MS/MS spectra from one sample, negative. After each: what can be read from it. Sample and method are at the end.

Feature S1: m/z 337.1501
59.0138; 100 [C2H3O2-] / 71.0138; 3 / 79.9396; 4 / 79.9573; 3 / 81.9354; 2 / 81.9530; 2 / 85.0294; 2 / 87.0087; 6 [C3H3O3-] / 90.9859; 11 / 99.0088; 2 / 101.0246; 2 / 112.9884; 2 / 113.9958; 3 / 128.0355; 6 / 143.0462; 4 / 153.0918; 7 [C9H13O2-] / 174.0166; 2 / 175.0253; 2 / 179.0023; 5 / 187.0797; 8 / 205.0901; 3 / 231.0688; 2 / 249.0794; 2 / 272.0891; 3 / 275.0960; 5 / 277.0549; 2 / 293.1075; 3 / 319.0874; 2
ID: The ion is C14H25O9-. Confidence 0.93. Energy setting: 27.5.

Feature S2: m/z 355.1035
59.0138; 8 [C2H3O2-] / 71.0138; 4 [C3H3O2-] / 85.0296; 1 / 89.0245; 3 / 101.0244; 1 / 113.0244; 2 / 119.0349; 1 / 132.0218; 14 / 134.0374; 8 / 149.0609; 1 / 160.0166; 66 / 161.0202; 3 / 175.0401; 100 [C10H7O3-] / 176.0434; 5 / 191.0713; 2 / 193.0506; 16 [C10H9O4-] / 217.0507; 5 [C12H9O4-] / 235.0609; 4 / 295.0826; 2 / 355.1039; 5 [C16H19O9- precursor]
ID: Likely formula C16H20O9 ([M-H]-, ion C16H19O9-). Class: Cinnamic acids and derivatives. Confidence 1.00. Energy setting: 27.5.
Possible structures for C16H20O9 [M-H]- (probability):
- COc1cc(C=CC(=O)OC2C(O)OC(CO)C(O)C2O)ccc1O 47%
- HY-N2723, COc1cc(C=CC(=O)OCC2OC(O)C(O)C(O)C2O)ccc1O 4%
- Feruloyl Hexoside, COc1cc(C=CC(=O)OC2OC(CO)C(O)C(O)C2O)ccc1O 4%
- not listed 45%

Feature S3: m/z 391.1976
57.0345; 2 / 59.0138; 100 [C2H3O2-] / 61.9883; 4 / 71.0138; 41 [C3H3O2-] / 72.9933; 3 / 73.0295; 17 [C3H5O2-] / 83.0139; 6 [C4H3O2-] / 85.0295; 13 [C4H5O2-] / 87.0088; 12 [C3H3O3-] / 89.0244; 14 [C3H5O3-] / 95.0140; 3 / 97.0297; 2 / 99.0089; 4 / 101.0245; 31 [C4H5O3-] / 111.0090; 2 / 113.0246; 14 [C5H5O3-] / 119.0352; 5 [C4H7O4-] / 141.0923; 23 [C8H13O2-] / 143.0352; 2 / 143.1078; 3 / 159.0301; 2 / 161.0457; 14 [C6H9O5-] / 187.1342; 2 / 331.1760; 9 [C16H27O7- (C2H4O2 lost)] / 332.1819; 2 / 349.1867; 32 [C16H29O8- (C2H2O lost)] / 350.1902; 4 / 391.1984; 2 [C18H31O9- precursor]
ID: Likely formula C18H32O9 ([M-H]-, ion C18H31O9-). Class: Prenol lipids. Confidence 0.96. Energy setting: 27.5.

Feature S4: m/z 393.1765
57.0345; 100 [C3H5O-] / 58.0379; 2 / 59.0138; 90 [C2H3O2-] / 61.9883; 3 / 64.9524; 1 / 71.0138; 9 [C3H3O2-] / 73.0294; 4 / 81.0344; 1 / 83.0137; 1 / 85.0296; 5 [C4H5O2-] / 89.0245; 1 / 99.0089; 1 / 99.0452; 81 [C5H7O2-] / 100.0487; 3 / 101.0244; 27 [C4H5O3-] / 113.0244; 4 / 125.0244; 28 [C6H5O3-] / 126.0281; 1 / 143.0357; 2 / 152.0716; 2 / 159.0300; 1 / 161.0451; 3 / 249.1341; 14 [C11H21O6-] / 272.0866; 1 / 291.1432; 1 / 358.1110; 1 / 358.1501; 2 / 375.1740; 2
ID: The ion is C17H29O10-. Class: Saccharolipids. Confidence 1.00. Energy setting: 27.5.

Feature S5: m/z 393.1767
58.0060; 5 / 59.0138; 100 [C2H3O2-] / 71.0138; 56 [C3H3O2-] / 72.9931; 6 [C2HO3-] / 73.0295; 26 [C3H5O2-] / 83.0138; 6 [C4H3O2-] / 85.0295; 17 [C4H5O2-] / 87.0088; 11 [C3H3O3-] / 87.0451; 4 / 89.0245; 57 [C3H5O3-] / 101.0245; 56 [C4H5O3-] / 103.0401; 22 [C4H7O3-] / 113.0246; 12 [C5H5O3-] / 115.0402; 5 [C5H7O3-] / 119.0351; 23 [C4H7O4-] / 125.0248; 4 / 131.0350; 12 [C5H7O4-] / 143.0352; 15 [C6H7O4-] / 145.0507; 7 [C6H9O4-] / 160.0167; 5 / 161.0456; 4 [C6H9O5-] / 163.0612; 43 [C6H11O5-] / 175.0399; 7 [C10H7O3-] / 179.0562; 7 [C6H11O6-] / 193.0510; 3 / 205.0717; 28 [C8H13O6-] / 247.1193; 3 / 393.1761; 5 [C17H29O10- precursor]
ID: The ion is C17H29O10-. Confidence 1.00. Energy setting: 27.5.

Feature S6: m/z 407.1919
58.0059; 4 / 59.0138; 100 [C2H3O2-] / 71.0138; 57 [C3H3O2-] / 72.9931; 7 [C2HO3-] / 73.0295; 34 [C3H5O2-] / 83.0140; 4 [C4H3O2-] / 85.0296; 18 [C4H5O2-] / 86.0009; 3 / 87.0088; 13 [C3H3O3-] / 87.0451; 5 [C4H7O2-] / 89.0245; 48 [C3H5O3-] / 101.0245; 61 [C4H5O3-] / 103.0401; 25 [C4H7O3-] / 113.0245; 10 [C5H5O3-] / 115.0402; 6 [C5H7O3-] / 119.0350; 19 [C4H7O4-] / 125.0247; 3 / 127.0406; 2 / 131.0351; 13 [C5H7O4-] / 143.0350; 18 [C6H7O4-] / 145.0507; 7 [C6H9O4-] / 161.0456; 2 / 163.0613; 50 [C6H11O5-] / 164.0646; 2 / 179.0564; 4 [C6H11O6-] / 205.0717; 33 [C8H13O6-] / 245.1404; 3 / 407.1898; 11 [C18H31O10- precursor]
ID: The ion is C18H31O10-. Confidence 1.00. Energy setting: 27.5.

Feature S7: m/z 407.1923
57.0345; 61 [C3H5O-] / 59.0138; 100 [C2H3O2-] / 61.9883; 18 / 71.0137; 11 [C3H3O2-] / 73.0294; 4 [C3H5O2-] / 79.9574; 20 / 85.0295; 8 [C4H5O2-] / 87.0088; 4 [C3H3O3-] / 89.0247; 5 [C3H5O3-] / 99.0089; 4 [C4H3O3-] / 99.0452; 54 [C5H7O2-] / 101.0244; 21 [C4H5O3-] / 112.9372; 8 / 113.0245; 6 [C5H5O3-] / 125.0243; 21 [C6H5O3-] / 133.0296; 6 [C8H5O2-] / 142.9991; 4 [C5H3O5-] / 152.9688; 4 / 161.0244; 7 [C9H5O3-] / 173.0089; 4 / 227.0347; 8 / 228.0382; 5 / 255.0293; 9 / 256.0333; 9 / 263.1497; 10 [C12H23O6-] / 265.0916; 4 / 284.0327; 10 / 285.0379; 8
ID: The ion is C18H31O10-. Confidence 1.00. Energy setting: 27.5.

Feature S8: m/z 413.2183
59.0138; 100 [C2H3O2-] / 60.0172; 1 / 61.9884; 3 / 71.0139; 3 / 85.0297; 1 / 101.0246; 2 / 113.0248; 2 / 300.0283; 2
ID: The ion is C21H33O8-. Confidence 1.00. Energy setting: 27.5.

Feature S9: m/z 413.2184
59.0138; 100 [C2H3O2-] / 60.0172; 1 / 61.9884; 8 / 71.0138; 2 / 73.0296; 2 / 74.0246; 1 / 79.9574; 4 / 80.9652; 1 / 87.0085; 1 / 89.0247; 1 / 101.0245; 2 / 113.0247; 2 / 143.0462; 1 / 300.0292; 1 / 307.0797; 1 / 310.1100; 3 / 370.1305; 2
ID: Likely formula C21H34O8 ([M-H]-, ion C21H33O8-). Confidence 0.95. Energy setting: 27.5.
Possible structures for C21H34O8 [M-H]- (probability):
- CC(=O)OC1C(OC(C)CCC2C(C)=CC(=O)CC2(C)C)OC(CO)C(O)C1O (in silico) 10%
- not listed 90%

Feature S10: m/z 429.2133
59.0138; 100 [C2H3O2-] / 60.0172; 1 / 71.0138; 4 / 73.0294; 2 / 85.0297; 2 / 87.0088; 1 / 89.0245; 1 / 101.0244; 3 / 113.0247; 2 / 207.1393; 1 / 223.1334; 3 / 267.1240; 2
ID: Likely formula C21H34O9 ([M-H]-, ion C21H33O9-). Confidence 0.73. Energy setting: 27.5.

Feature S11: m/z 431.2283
59.0138; 100 [C2H3O2-] / 60.0172; 1 / 71.0139; 4 / 89.0244; 5 [C3H5O3-] / 101.0246; 1 / 113.0246; 1 / 119.0351; 2
ID: The ion is C21H35O9-. Confidence 1.00. Energy setting: 27.5.

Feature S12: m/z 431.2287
59.0138; 100 [C2H3O2-] / 60.0172; 1 / 71.0138; 5 [C3H3O2-] / 85.0295; 2 / 89.0244; 3 / 101.0245; 3 / 113.0244; 2 / 119.0353; 1 / 161.0455; 1
ID: The ion is C21H35O9-. Confidence 1.00. Energy setting: 27.5.

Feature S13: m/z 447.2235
55.0187; 4 / 57.0344; 2 / 59.0138; 100 [C2H3O2-] / 61.9883; 5 / 71.0138; 50 [C3H3O2-] / 73.0296; 14 [C3H5O2-] / 83.0139; 4 [C4H3O2-] / 85.0295; 21 [C4H5O2-] / 87.0088; 3 / 89.0244; 9 [C3H5O3-] / 95.0139; 4 / 99.0089; 6 [C4H3O3-] / 101.0244; 33 [C4H5O3-] / 113.0245; 22 [C5H5O3-] / 113.0601; 2 / 119.0351; 6 [C4H7O4-] / 143.0352; 3 / 148.1301; 2 / 159.0303; 5 [C6H7O5-] / 161.0457; 46 [C6H9O5-] / 163.1125; 3 / 179.0562; 4 / 189.1289; 2 / 207.1391; 10 [C13H19O2-] / 225.1491; 23 [C13H21O3-] / 387.2026; 32 [C19H31O8- (C2H4O2 lost)] / 388.2043; 5 / 412.8064; 2
ID: The ion is C21H35O10-. Class: Prenol lipids. Confidence 1.00. Energy setting: 27.5.

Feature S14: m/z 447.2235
59.0138; 100 [C2H3O2-] / 60.0172; 1 / 71.0138; 3 / 85.0298; 1 / 89.0246; 2 / 101.0245; 2 / 113.0248; 2 / 123.0820; 1 / 161.0457; 3 / 163.1132; 1 / 189.1291; 2 / 207.1394; 4 / 225.1518; 1 / 387.2044; 1
ID: The ion is C21H35O10-. Class: Prenol lipids. Confidence 1.00. Energy setting: 27.5.

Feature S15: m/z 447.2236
59.0138; 100 [C2H3O2-] / 60.0171; 2 / 71.0138; 5 [C3H3O2-] / 85.0296; 2 / 89.0244; 7 [C3H5O3-] / 101.0244; 2 / 113.0247; 2 / 119.0349; 3 / 161.0454; 2 / 179.0560; 2 / 189.1288; 2 / 285.0426; 1 / 327.0511; 3 / 357.0613; 2 / 387.2018; 4 / 447.2252; 1 [C21H35O10- precursor]
ID: The ion is C21H35O10-. Class: Prenol lipids. Confidence 1.00. Energy setting: 27.5.

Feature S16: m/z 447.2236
59.0138; 100 [C2H3O2-] / 60.0171; 1 / 61.9883; 7 / 71.0139; 4 [C3H3O2-] / 73.0295; 2 / 85.0297; 1 / 89.0244; 4 / 101.0243; 3 / 113.0250; 2 / 119.0353; 1 / 123.0819; 2 / 161.0455; 4 / 179.0567; 1 / 189.1284; 2 / 207.1391; 3 / 225.1501; 1 / 387.2014; 2
ID: The ion is C21H35O10-. Class: Prenol lipids. Confidence 1.00. Energy setting: 27.5.

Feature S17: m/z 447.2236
59.0138; 100 [C2H3O2-] / 60.0172; 1 / 61.9883; 11 / 71.0139; 6 [C3H3O2-] / 85.0295; 1 / 89.0245; 7 [C3H5O3-] / 101.0246; 4 [C4H5O3-] / 113.0248; 2 / 119.0351; 4 [C4H7O4-] / 161.0452; 3 / 179.0560; 2 / 189.1288; 1 / 387.2015; 5
ID: The ion is C21H35O10-. Class: Prenol lipids. Confidence 1.00. Energy setting: 27.5.

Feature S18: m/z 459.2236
57.0345; 7 [C3H5O-] / 59.0138; 100 [C2H3O2-] / 61.9883; 7 / 71.0138; 37 [C3H3O2-] / 73.0295; 37 [C3H5O2-] / 83.0139; 14 [C4H3O2-] / 83.0500; 2 / 85.0296; 5 [C4H5O2-] / 89.0245; 9 [C3H5O3-] / 96.9246; 15 / 101.0245; 29 [C4H5O3-] / 113.0247; 7 [C5H5O3-] / 115.0402; 65 [C5H7O3-] / 116.9283; 3 / 119.0349; 3 / 121.1023; 15 [C9H13-] / 131.0349; 2 / 143.0350; 2 / 161.0451; 7 [C6H9O5-] / 175.1495; 15 [C13H19-] / 219.1390; 47 [C14H19O2-] / 220.1422; 4 / 237.1494; 54 [C14H21O3-] / 238.1528; 4 / 255.1599; 3 / 399.2023; 6 [C20H31O8- (C2H4O2 lost)] / 417.2122; 16 / 459.2233; 39 [C22H35O10- precursor]
ID: Likely formula C22H36O10 ([M-H]-, ion C22H35O10-). Confidence 0.97. Energy setting: 27.5.

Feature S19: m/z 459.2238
57.0344; 2 / 59.0138; 83 [C2H3O2-] / 61.9883; 7 / 71.0138; 12 [C3H3O2-] / 73.0294; 6 [C3H5O2-] / 75.0088; 2 / 80.9651; 3 / 85.0295; 7 [C4H5O2-] / 89.0241; 7 [C3H5O3-] / 101.0245; 10 [C4H5O3-] / 113.0244; 12 [C5H5O3-] / 116.9286; 4 / 119.0349; 4 [C4H7O4-] / 125.0973; 4 / 161.0458; 3 / 165.1284; 4 [C11H17O-] / 171.1025; 2 / 174.0167; 3 / 179.1447; 2 / 195.1392; 7 [C12H19O2-] / 205.1237; 7 [C13H17O2-] / 223.1339; 66 [C13H19O3-] / 224.1371; 6 / 237.1495; 100 [C14H21O3-] / 238.1537; 7 / 253.0930; 10 [C9H17O8-] / 279.1587; 4 / 327.2184; 7 [C18H31O5-]
ID: The ion is C22H35O10-. Confidence 0.94. Energy setting: 27.5.

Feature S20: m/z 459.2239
57.0343; 2 / 58.0058; 2 / 59.0138; 100 [C2H3O2-] / 61.9882; 4 / 64.9524; 3 / 69.0344; 2 / 71.0138; 44 [C3H3O2-] / 72.9932; 3 / 73.0116; 7 / 73.0295; 48 [C3H5O2-] / 75.0085; 2 / 83.0139; 14 [C4H3O2-] / 85.0295; 4 [C4H5O2-] / 89.0246; 8 [C3H5O3-] / 101.0244; 43 [C4H5O3-] / 113.0246; 12 [C5H5O3-] / 116.9286; 2 / 119.0348; 2 / 125.0246; 2 / 131.0349; 3 / 143.0350; 3 / 149.0456; 3 / 152.0538; 3 / 155.0351; 2 / 161.0455; 8 [C6H9O5-] / 174.0167; 3 / 193.1601; 2 / 237.1497; 10 [C14H21O3-]
ID: Likely formula C22H36O10 ([M-H]-, ion C22H35O10-). Confidence 0.95. Energy setting: 27.5.

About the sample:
Source given for the study: Allium macrostemon
MS platform: Q Exactive
Project: Reference metabolome of Allium macrostemon, several tissues, redundant spectra removed
